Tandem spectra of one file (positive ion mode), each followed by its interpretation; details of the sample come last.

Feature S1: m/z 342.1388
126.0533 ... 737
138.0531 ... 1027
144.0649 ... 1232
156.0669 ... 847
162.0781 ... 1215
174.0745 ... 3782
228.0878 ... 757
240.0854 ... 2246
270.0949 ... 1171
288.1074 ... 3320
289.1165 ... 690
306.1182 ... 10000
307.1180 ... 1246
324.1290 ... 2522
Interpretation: C12H24NO10+; most likely C12H23NO10 as [M+H]+. No structure assigned. Estimated probability 0.96. Retention 0.2 min.
Peaks: 144.0649 C6H10NO3+; 174.0745 C7H12NO4+; 240.0854 C11H14NO5+; 270.0949 C12H16NO6+ (H8O4 lost); 288.1074 C12H18NO7+ (3 H2O lost); 306.1182 C12H20NO8+ (2 H2O lost); 324.1290 C12H22NO9+ (H2O lost)

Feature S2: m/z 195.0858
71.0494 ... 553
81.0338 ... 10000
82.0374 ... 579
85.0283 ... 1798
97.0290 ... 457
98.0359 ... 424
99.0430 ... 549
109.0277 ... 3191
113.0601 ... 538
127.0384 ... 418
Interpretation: Formula C7H14O6, ion [M+H]+. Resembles Quebrachitol (COC1C(O)C(O)C(O)C(O)C1O) but not peak for peak; possibly an isomer. Compound class: Organic oxygen compounds / Organooxygen compounds. Retention 0.3 min.
Peaks: 71.0494 C4H7O+; 81.0338 C5H5O+; 85.0283 C4H5O2+; 99.0430 C5H7O2+ (C2H8O4 lost); 109.0277 C6H5O2+ (CH10O4 lost); 113.0601 C6H9O2+ (CH6O4 lost); 127.0384 C6H7O3+ (CH8O3 lost)

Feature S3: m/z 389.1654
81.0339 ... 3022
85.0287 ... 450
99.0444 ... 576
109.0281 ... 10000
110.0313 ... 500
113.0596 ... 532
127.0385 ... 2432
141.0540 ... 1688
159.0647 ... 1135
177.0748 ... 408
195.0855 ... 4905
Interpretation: Ion formula C14H29O12+; adduct and structure open. Likely class: Organooxygen compounds. Estimated probability 1.00. Retention 0.3 min.
Chance of each structure for C7H14O6 [2M+H]+: Quebrachitol, COC1C(O)C(O)C(O)C(O)C1O: 0.30; not listed: 0.70
Peaks: 81.0339 C5H5O+; 85.0287 C4H5O2+; 99.0444 C5H7O2+; 109.0281 C6H5O2+; 113.0596 C6H9O2+; 127.0385 C6H7O3+; 141.0540 C7H9O3+; 159.0647 C7H11O4+; 177.0748 C7H13O5+; 195.0855 C7H15O6+

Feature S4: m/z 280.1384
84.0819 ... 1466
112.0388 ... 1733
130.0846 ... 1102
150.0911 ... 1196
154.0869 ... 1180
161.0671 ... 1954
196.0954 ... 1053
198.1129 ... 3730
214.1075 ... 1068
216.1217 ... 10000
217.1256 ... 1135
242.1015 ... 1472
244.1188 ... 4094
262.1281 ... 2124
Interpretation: C11H22NO7+; most likely C11H21NO7 as [M+H]+. No structure assigned. Likely class: Carboxylic acids and derivatives. Estimated probability 0.96. Retention 0.3 min.
Chance of each structure for C11H21NO7 [M+H]+: CC(C)C(NCC(=O)C(O)C(O)C(O)CO)C(=O)O: 0.22; N-(1-Deoxy-1-fructosyl)valine, CC(C)C(NCC1(O)OC(CO)C(O)C1O)C(=O)O: 0.20; N-(1-deoxy-fructopyranos-1-yl)-valine betaine, CC(C)C(NCC1(O)OCC(O)C(O)C1O)C(=O)O: 0.19; CC(C)C(NC(C=O)C(O)C(O)C(O)CO)C(=O)O: 0.08; not listed: 0.31
Peaks: 112.0388 C5H6NO2+; 150.0911 C9H12NO+; 196.0954 C10H14NO3+ (CH8O4 lost); 198.1129 C10H16NO3+ (CH6O4 lost); 214.1075 C10H16NO4+ (CH6O3 lost); 216.1217 C10H18NO4+ (CH2O2 + H2O lost); 262.1281 C11H20NO6+ (H2O lost)

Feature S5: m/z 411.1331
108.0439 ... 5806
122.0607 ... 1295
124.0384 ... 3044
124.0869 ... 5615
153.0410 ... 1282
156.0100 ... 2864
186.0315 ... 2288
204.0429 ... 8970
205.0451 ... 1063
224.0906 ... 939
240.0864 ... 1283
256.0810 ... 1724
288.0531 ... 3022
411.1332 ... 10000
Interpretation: C17H23N4O6S+; most likely C17H22N4O6S as [M+H]+. No structure assigned. Estimated probability 0.91. Retention 1.8 min.
Chance of each structure for C17H22N4O6S [M+H]+: Cc1cc(C)nc(NS(=O)(=O)c2ccc(NC3OCC(O)C(O)C3O)cc2)n1 (in silico): 0.16; Cc1cc(C)nc(NS(=O)(=O)c2ccc(NC3OC(CO)C(O)C3O)cc2)n1 (in silico): 0.04; not listed: 0.80
Peaks: 108.0439 C6H6NO+; 124.0384 C6H6NO2+; 124.0869 C6H10N3+; 153.0410 C5H5N4O2+; 156.0100 C6H6NO2S+; 186.0315 C6H8N3O2S+; 224.0906 C11H14NO4+; 240.0864 C11H14NO5+; 256.0810 C11H14NO6+; 288.0531 C11H14NO6S+; 411.1332 precursor

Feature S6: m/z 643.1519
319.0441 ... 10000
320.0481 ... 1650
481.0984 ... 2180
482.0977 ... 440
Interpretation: Level 3: C27H30O18 | [M+H]+ | O=c1c(OC2OC(CO)C(O)C(O)C2O)c(-c2cc(O)c(O)c(OC3OC(CO)C(O)C(O)C3O)c2)oc2cc(O)cc(O)c12 or isomer. Belongs to Phenylpropanoids and polyketides / Flavonoids. Retention 3.2 min.
Peaks: 319.0441 C15H11O8+; 481.0984 C21H21O13+

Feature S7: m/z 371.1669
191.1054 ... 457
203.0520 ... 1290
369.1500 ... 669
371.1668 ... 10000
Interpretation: C16H28NaO8+; most likely C16H28O8 as [M+Na]+. No structure assigned. Estimated probability 0.99. Retention 3.2 min.
Chance of each structure for C16H28O8 [M+Na]+: 2,4,7-Thujanetriol 4-glucoside, CC1(OC2OC(CO)C(O)C(O)C2O)CC(O)C2(C(C)(C)O)CC12: 0.12; CC(C)=C1CCC(C)(O)C(O)C1OC1OC(CO)C(O)C(O)C1O: 0.05; not listed: 0.83
Peaks: 191.1054 C12H15O2+; 203.0520 C6H12NaO6+; 371.1668 precursor

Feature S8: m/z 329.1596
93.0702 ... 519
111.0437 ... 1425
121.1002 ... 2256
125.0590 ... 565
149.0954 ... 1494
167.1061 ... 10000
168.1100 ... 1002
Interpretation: Ion formula C16H25O7+; adduct and structure open. Estimated probability 0.97. Retention 3.3 min.
Peaks: 93.0702 C7H9+; 111.0437 C6H7O2+; 121.1002 C9H13+; 125.0590 C7H9O2+; 149.0954 C10H13O+; 167.1061 C10H15O2+

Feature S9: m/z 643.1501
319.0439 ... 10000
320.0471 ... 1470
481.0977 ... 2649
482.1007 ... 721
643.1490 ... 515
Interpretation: [M+H]+ of C27H30O18; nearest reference O=c1c(OC2OC(CO)C(O)C(O)C2O)c(-c2cc(O)c(O)c(OC3OC(CO)C(O)C(O)C3O)c2)oc2cc(O)cc(O)c12, or a close isomer. Compound class: Flavonoids. Retention 3.5 min.
Peaks: 319.0439 C15H11O8+; 481.0977 C21H21O13+; 643.1490 precursor

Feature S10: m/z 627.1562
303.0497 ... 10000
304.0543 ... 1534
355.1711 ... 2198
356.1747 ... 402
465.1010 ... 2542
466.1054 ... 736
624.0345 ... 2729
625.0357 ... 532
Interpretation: Ion formula C27H31O17+; adduct and structure open. Likely class: Flavonoids. Estimated probability 0.99. Retention 3.6 min.
Chance of each structure: Delphinidin 3,5-diglucoside, OCC1OC(Oc2cc3c(OC4OC(CO)C(O)C(O)C4O)cc(O)cc3[o+]c2-c2cc(O)c(O)c(O)c2)C(O)C(O)C1O as [M]+: 0.11; q-Gal-glu, O=c1c(OC2OC(CO)C(O)C(O)C2O)c(-c2ccc(O)c(O)c2)oc2cc(OC3OC(CO)C(O)C(O)C3O)cc(O)c12 as [M+H]+: 0.08; not listed: 0.81
Peaks: 303.0497 C15H11O7+; 465.1010 C21H21O12+

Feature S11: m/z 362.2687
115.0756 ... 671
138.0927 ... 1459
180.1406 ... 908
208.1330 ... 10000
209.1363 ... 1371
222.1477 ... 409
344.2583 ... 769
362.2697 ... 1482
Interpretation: Ion formula C22H36NO3+; adduct and structure open. Estimated probability 0.99. Retention 3.6 min.
Peaks: 115.0756 C6H11O2+; 208.1330 C12H18NO2+; 222.1477 C13H20NO2+; 344.2583 C22H34NO2+ (H2O lost); 362.2697 precursor

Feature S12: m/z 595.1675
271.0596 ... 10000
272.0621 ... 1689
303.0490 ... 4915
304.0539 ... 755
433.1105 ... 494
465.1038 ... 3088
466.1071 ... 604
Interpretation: Ion formula C27H31O15+; adduct and structure open. Likely class: Flavonoids. Estimated probability 1.00. Retention 3.8 min.
Chance of each structure for C27H31O15 [M]+: Pelargonidin-3,5-di-beta-D-glucoside, OCC1OC(Oc2cc3c(OC4OC(CO)C(O)C(O)C4O)cc(O)cc3[o+]c2-c2ccc(O)cc2)C(O)C(O)C1O: 0.10; not listed: 0.90
Peaks: 271.0596 C15H11O5+; 303.0490 C15H11O7+; 433.1105 C21H21O10+; 465.1038 C21H21O12+

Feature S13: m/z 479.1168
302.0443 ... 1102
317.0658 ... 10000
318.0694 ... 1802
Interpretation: Ion formula C22H23O12+; adduct and structure open. Likely class: Flavonoids. Estimated probability 1.00. Retention 3.9 min.
Peaks: 317.0658 C16H13O7+

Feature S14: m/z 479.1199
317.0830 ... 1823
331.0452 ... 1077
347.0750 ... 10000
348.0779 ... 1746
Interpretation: Ion formula C22H23O12+; adduct and structure open. Likely class: Flavonoids. Estimated probability 0.99. Retention 4.3 min.
Peaks: 331.0452 C16H11O8+; 347.0750 C17H15O8+

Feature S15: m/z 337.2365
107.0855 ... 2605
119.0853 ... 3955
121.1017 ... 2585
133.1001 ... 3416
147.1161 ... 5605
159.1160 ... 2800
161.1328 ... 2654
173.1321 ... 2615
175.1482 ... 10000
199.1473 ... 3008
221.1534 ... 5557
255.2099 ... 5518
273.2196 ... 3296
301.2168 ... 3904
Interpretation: C20H33O4+; most likely C20H32O4 as [M+H]+. No structure assigned. Estimated probability 0.88. Retention 4.9 min.
Peaks: 107.0855 C8H11+; 119.0853 C9H11+; 121.1017 C9H13+; 133.1001 C10H13+; 147.1161 C11H15+; 159.1160 C12H15+; 161.1328 C12H17+; 173.1321 C13H17+; 175.1482 C13H19+; 221.1534 C14H21O2+; 255.2099 C19H27+ (CH6O4 lost); 273.2196 C19H29O+ (CH2O2 + H2O lost); 301.2168 C20H29O2+ (2 H2O lost)

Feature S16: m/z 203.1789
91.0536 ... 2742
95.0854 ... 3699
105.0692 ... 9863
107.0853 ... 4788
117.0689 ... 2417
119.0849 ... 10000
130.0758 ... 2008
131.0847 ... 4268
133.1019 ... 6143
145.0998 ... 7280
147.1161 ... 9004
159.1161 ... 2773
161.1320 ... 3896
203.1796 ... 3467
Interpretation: Ion formula C15H23+; adduct and structure open. Estimated probability 1.00. Retention 5.3 min.
Peaks: 91.0536 C7H7+; 95.0854 C7H11+; 105.0692 C8H9+ (C7H14 lost); 107.0853 C8H11+ (C7H12 lost); 117.0689 C9H9+ (C6H14 lost); 119.0849 C9H11+ (C6H12 lost); 131.0847 C10H11+ (C5H12 lost); 145.0998 C11H13+ (C4H10 lost); 147.1161 C11H15+ (C4H8 lost); 159.1161 C12H15+ (C3H8 lost); 161.1320 C12H17+ (C3H6 lost); 203.1796 precursor

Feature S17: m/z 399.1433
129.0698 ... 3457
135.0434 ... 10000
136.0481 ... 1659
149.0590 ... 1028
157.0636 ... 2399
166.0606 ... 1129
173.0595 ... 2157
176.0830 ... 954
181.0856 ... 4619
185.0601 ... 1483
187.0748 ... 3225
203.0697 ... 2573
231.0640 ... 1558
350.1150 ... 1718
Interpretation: C22H23O7+; most likely C22H22O7 as [M+H]+. No structure assigned. Estimated probability 0.94. Retention 5.4 min.
Peaks: 129.0698 C10H9+; 135.0434 C8H7O2+; 149.0590 C9H9O2+; 157.0636 C11H9O+; 173.0595 C11H9O2+; 181.0856 C10H13O3+; 185.0601 C12H9O2+; 187.0748 C12H11O2+; 203.0697 C12H11O3+; 231.0640 C13H11O4+; 350.1150 C21H18O5+•

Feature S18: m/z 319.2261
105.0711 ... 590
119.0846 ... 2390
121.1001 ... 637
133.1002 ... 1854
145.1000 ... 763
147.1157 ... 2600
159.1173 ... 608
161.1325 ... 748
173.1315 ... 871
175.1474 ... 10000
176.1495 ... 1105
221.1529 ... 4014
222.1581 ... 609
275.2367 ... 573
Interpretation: Ion formula C20H31O3+; adduct and structure open. Estimated probability 0.99. Retention 5.5 min.
Peaks: 119.0846 C9H11+; 121.1001 C9H13+; 133.1002 C10H13+; 145.1000 C11H13+; 147.1157 C11H15+; 159.1173 C12H15+; 161.1325 C12H17+; 173.1315 C13H17+; 175.1474 C13H19+; 221.1529 C14H21O2+ (C6H10O lost); 275.2367 C19H31O+ (CO2 lost)

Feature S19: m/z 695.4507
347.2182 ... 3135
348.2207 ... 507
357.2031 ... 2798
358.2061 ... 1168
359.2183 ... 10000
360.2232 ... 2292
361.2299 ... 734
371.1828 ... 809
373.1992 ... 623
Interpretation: Ion formula C40H64NaO8+; adduct and structure open. Estimated probability 0.97. Retention 5.6 min.
Peaks: 347.2182 C19H32NaO4+

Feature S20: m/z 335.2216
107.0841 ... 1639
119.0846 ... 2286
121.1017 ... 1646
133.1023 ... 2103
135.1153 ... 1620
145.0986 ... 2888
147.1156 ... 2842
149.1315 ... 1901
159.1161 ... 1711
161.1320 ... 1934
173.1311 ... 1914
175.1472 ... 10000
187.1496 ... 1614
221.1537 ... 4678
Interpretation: C20H31O4+; most likely C20H30O4 as [M+H]+. No structure assigned. Estimated probability 0.72. Retention 5.6 min.
Peaks: 119.0846 C9H11+; 121.1017 C9H13+; 147.1156 C11H15+; 149.1315 C11H17+; 159.1161 C12H15+; 161.1320 C12H17+; 173.1311 C13H17+; 175.1472 C13H19+; 221.1537 C14H21O2+

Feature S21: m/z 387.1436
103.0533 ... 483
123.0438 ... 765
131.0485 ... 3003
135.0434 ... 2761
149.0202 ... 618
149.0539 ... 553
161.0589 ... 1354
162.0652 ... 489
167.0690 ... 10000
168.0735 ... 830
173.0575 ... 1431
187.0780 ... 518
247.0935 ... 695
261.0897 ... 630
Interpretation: C21H23O7+; most likely C21H22O7 as [M+H]+. No structure assigned. Likely class: Furanoid lignans. Estimated probability 0.95. Retention 5.6 min.
Chance of each structure for C21H22O7 [M+H]+: COc1cc(CC2C(=O)OCC2Cc2ccc3c(c2)OCO3)cc(OC)c1O: 0.30; 5'-demethylyatein, COc1cc(CC2C(=O)OCC2Cc2ccc3c(c2)OCO3)cc(O)c1OC: 0.11; not listed: 0.59
Peaks: 103.0533 C8H7+; 123.0438 C7H7O2+; 131.0485 C9H7O+; 135.0434 C8H7O2+; 161.0589 C10H9O2+; 167.0690 C9H11O3+; 261.0897 C18H13O2+

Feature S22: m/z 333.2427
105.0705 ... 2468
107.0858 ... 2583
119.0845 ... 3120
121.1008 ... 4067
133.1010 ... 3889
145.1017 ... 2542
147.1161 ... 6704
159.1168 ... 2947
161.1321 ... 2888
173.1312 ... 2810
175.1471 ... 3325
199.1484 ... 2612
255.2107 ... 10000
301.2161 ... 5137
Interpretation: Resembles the [M+H-H2O]+ spectrum of a known compound (CC(C)CC(=O)OCC1(O)CC23CCC4C(C)(C(=O)O)CCCC4(C)C2CCC1C3, m/z 403.2843); the precursor differs by -C4H6O. That gives C21H33O3+. The scaffold is a hypothesis. Retention 5.7 min.
Peaks: 105.0705 C8H9+; 107.0858 C8H11+; 119.0845 C9H11+; 121.1008 C9H13+; 133.1010 C10H13+; 147.1161 C11H15+; 159.1168 C12H15+; 161.1321 C12H17+; 173.1312 C13H17+; 175.1471 C13H19+; 199.1484 C15H19+; 255.2107 C19H27+ (C2H6O3 lost); 301.2161 C20H29O2+ (CH4O lost)

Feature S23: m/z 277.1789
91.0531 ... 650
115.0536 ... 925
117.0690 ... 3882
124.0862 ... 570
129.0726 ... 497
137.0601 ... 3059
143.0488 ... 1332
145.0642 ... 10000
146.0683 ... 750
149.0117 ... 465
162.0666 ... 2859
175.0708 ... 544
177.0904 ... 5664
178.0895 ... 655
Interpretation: Ion formula C17H25O3+; adduct and structure open. Likely class: Phenols. Estimated probability 1.00. Retention 5.7 min.
Peaks: 91.0531 C7H7+; 115.0536 C9H7+; 117.0690 C9H9+; 137.0601 C8H9O2+; 143.0488 C10H7O+; 145.0642 C10H9O+; 162.0666 C10H10O2+•; 177.0904 C11H13O2+

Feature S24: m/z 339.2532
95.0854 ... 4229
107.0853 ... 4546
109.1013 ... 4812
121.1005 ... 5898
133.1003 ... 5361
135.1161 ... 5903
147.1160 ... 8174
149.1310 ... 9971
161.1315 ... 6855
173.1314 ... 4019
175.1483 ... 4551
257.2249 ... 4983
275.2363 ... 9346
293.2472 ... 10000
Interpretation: Ion formula C20H35O4+; adduct and structure open. Estimated probability 1.00. Retention 5.8 min.
Peaks: 95.0854 C7H11+; 107.0853 C8H11+; 109.1013 C8H13+; 121.1005 C9H13+; 133.1003 C10H13+; 135.1161 C10H15+; 147.1160 C11H15+; 149.1310 C11H17+; 161.1315 C12H17+; 173.1314 C13H17+; 175.1483 C13H19+; 257.2249 C19H29+ (CH6O4 lost); 275.2363 C19H31O+ (CH2O2 + H2O lost); 293.2472 C19H33O2+ (CH2O2 lost)

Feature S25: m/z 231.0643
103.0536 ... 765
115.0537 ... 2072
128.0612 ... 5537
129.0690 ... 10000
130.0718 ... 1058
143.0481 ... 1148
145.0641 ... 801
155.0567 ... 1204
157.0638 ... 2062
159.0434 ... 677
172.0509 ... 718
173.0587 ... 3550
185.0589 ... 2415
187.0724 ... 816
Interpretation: Ion formula C13H11O4+; adduct and structure open. Estimated probability 1.00. Retention 5.8 min.
Peaks: 103.0536 C8H7+; 115.0537 C9H7+; 128.0612 C10H8+•; 129.0690 C10H9+; 143.0481 C10H7O+ (C3H4O3 lost); 145.0641 C10H9O+ (C3H2O3 lost); 157.0638 C11H9O+ (C2H2O3 lost); 159.0434 C10H7O2+ (C3H4O2 lost); 173.0587 C11H9O2+ (C2H2O2 lost); 185.0589 C12H9O2+ (CH2O2 lost)

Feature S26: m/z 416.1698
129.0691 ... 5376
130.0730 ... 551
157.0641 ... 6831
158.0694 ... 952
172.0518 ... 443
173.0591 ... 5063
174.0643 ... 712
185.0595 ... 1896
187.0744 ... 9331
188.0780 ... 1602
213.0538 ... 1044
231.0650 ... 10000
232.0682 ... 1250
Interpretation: Level 2: Deoxypodophyllotoxin | C22H22O7 | [M+NH4]+ | C1OC(=O)C2C1Cc1cc3c(cc1C2c1cc(OC)c(OC)c(OC)c1)OCO3. (Lignans, neolignans and related compounds > Lignan lactones). Retention 5.8 min.
Peaks: 129.0691 C10H9+; 157.0641 C11H9O+; 173.0591 C11H9O2+; 185.0595 C12H9O2+; 187.0744 C12H11O2+; 231.0650 C13H11O4+ from *C1c2cc3c(cc2CC2COC(=O)C21)OCO3

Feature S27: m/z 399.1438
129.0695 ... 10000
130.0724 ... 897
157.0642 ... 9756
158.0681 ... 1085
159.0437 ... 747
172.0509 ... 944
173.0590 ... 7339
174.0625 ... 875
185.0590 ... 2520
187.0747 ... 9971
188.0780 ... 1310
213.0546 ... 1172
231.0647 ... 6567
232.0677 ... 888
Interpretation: [M+H]+ of Deoxypodophyllotoxin (C22H22O7); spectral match. COc1cc(C2c3cc4c(cc3CC3COC(=O)C32)OCO4)cc(OC)c1OC. (Lignan lactones). Retention 5.8 min.
Peaks: 129.0695 C10H9+; 157.0642 C11H9O+; 159.0437 C10H7O2+; 173.0590 C11H9O2+; 185.0590 C12H9O2+; 187.0747 C12H11O2+; 213.0546 C13H9O3+; 231.0647 C13H11O4+ from *C1c2cc3c(cc2CC2COC(=O)C21)OCO3

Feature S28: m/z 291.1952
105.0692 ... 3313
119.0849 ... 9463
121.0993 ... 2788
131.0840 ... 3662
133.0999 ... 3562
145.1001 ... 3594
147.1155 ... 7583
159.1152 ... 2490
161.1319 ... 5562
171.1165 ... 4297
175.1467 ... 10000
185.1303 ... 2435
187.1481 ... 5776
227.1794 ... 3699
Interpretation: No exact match. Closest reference: Cupressicacid, C=CC(C)(O)CCC1C(=C)CCC2C(C)(C(=O)O)CCCC12C ([M+H]+ 321.2424), shifted by -30.0470 (-C2H6). So [M+H]+ of C18H26O3. The link is tentative. Retention 6.0 min.
Peaks: 105.0692 C8H9+; 119.0849 C9H11+; 133.0999 C10H13+; 145.1001 C11H13+; 147.1155 C11H15+; 161.1319 C12H17+; 171.1165 C13H15+; 175.1467 C13H19+; 187.1481 C14H19+; 227.1794 C17H23+ (CH2O2 + H2O lost)

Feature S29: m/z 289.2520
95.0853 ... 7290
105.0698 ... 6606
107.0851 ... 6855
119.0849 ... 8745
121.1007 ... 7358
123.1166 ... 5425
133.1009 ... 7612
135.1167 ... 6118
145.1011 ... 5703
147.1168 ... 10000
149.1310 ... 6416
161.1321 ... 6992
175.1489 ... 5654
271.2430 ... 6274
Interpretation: Ion formula C20H33O+; adduct and structure open. Estimated probability 1.00. Retention 6.4 min.
Chance of each structure for C20H32O [M+H]+: Ethylestrenol, CCC1(O)CCC2C3CCC4=CCCCC4C3CCC21C: 0.11; not listed: 0.89
Peaks: 95.0853 C7H11+; 105.0698 C8H9+; 107.0851 C8H11+; 119.0849 C9H11+; 121.1007 C9H13+; 123.1166 C9H15+; 133.1009 C10H13+; 135.1167 C10H15+; 145.1011 C11H13+; 147.1168 C11H15+; 149.1310 C11H17+; 161.1321 C12H17+

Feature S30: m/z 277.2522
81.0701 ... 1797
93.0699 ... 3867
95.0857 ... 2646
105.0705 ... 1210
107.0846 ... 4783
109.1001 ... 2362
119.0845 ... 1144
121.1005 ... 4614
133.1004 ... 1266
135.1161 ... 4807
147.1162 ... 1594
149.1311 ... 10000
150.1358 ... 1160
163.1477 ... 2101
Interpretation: Ion formula C19H33O+; adduct and structure open. Estimated probability 1.00. Retention 6.7 min.
Peaks: 81.0701 C6H9+; 93.0699 C7H9+; 95.0857 C7H11+; 105.0705 C8H9+; 107.0846 C8H11+; 109.1001 C8H13+; 119.0845 C9H11+; 121.1005 C9H13+; 133.1004 C10H13+; 135.1161 C10H15+; 147.1162 C11H15+; 149.1311 C11H17+; 163.1477 C12H19+

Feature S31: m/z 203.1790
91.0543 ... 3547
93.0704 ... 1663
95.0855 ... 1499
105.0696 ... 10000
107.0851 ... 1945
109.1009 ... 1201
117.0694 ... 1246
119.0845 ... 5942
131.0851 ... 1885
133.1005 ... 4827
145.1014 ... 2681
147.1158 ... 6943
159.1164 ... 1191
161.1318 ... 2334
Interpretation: Ion formula C15H23+; adduct and structure open. Estimated probability 1.00. Retention 7.1 min.
Peaks: 91.0543 C7H7+; 93.0704 C7H9+; 95.0855 C7H11+; 105.0696 C8H9+ (C7H14 lost); 107.0851 C8H11+ (C7H12 lost); 109.1009 C8H13+ (C7H10 lost); 117.0694 C9H9+ (C6H14 lost); 119.0845 C9H11+ (C6H12 lost); 131.0851 C10H11+ (C5H12 lost); 133.1005 C10H13+ (C5H10 lost); 145.1014 C11H13+ (C4H10 lost); 147.1158 C11H15+ (C4H8 lost); 159.1164 C12H15+ (C3H8 lost); 161.1318 C12H17+ (C3H6 lost)

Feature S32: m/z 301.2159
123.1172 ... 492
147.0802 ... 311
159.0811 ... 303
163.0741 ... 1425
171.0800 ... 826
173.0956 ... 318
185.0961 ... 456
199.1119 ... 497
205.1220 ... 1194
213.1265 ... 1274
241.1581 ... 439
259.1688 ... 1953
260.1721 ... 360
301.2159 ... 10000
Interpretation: C20H29O2+; most likely C20H28O2 as [M+H]+. No structure assigned. Likely class: Prenol lipids. Estimated probability 0.75. Retention 7.1 min.
Chance of each structure for C20H28O2 [M+H]+: Sugiol, CC(C)c1cc2c(cc1O)C1(C)CCCC(C)(C)C1CC2=O: 0.18; CC(C)c1cc2c(cc1O)C(=O)CC1C(C)(C)CCCC21C: 0.09; CC(C)c1c(O)ccc2c1CC(=O)C1C(C)(C)CCCC21C: 0.08; CC(C)c1c(O)ccc2c1CC1OCC3(C)CCCC2(C)C13: 0.05; not listed: 0.60
Peaks: 123.1172 C9H15+; 147.0802 C10H11O+; 163.0741 C10H11O2+; 171.0800 C12H11O+; 173.0956 C12H13O+; 185.0961 C13H13O+; 199.1119 C14H15O+; 205.1220 C13H17O2+ (C7H12 lost); 213.1265 C15H17O+ (C5H12O lost); 241.1581 C17H21O+ (C3H8O lost); 259.1688 C17H23O2+ (C3H6 lost); 301.2159 precursor

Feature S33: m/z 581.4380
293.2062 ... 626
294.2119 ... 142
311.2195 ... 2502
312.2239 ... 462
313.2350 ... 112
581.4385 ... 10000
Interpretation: C32H62NaO7+; most likely C32H62O7 as [M+Na]+. No structure assigned. Estimated probability 0.94. Retention 7.2 min.
Peaks: 293.2062 C16H30NaO3+; 581.4385 precursor

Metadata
Source given for the study: food metagenome
MS platform: maXis
Material: juniper berries
Food source: plant
Extract: ethanol-water (19:1)
Method: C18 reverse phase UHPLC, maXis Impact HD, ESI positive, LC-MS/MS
Study: GFOP - Food - Italy - Italy plate1
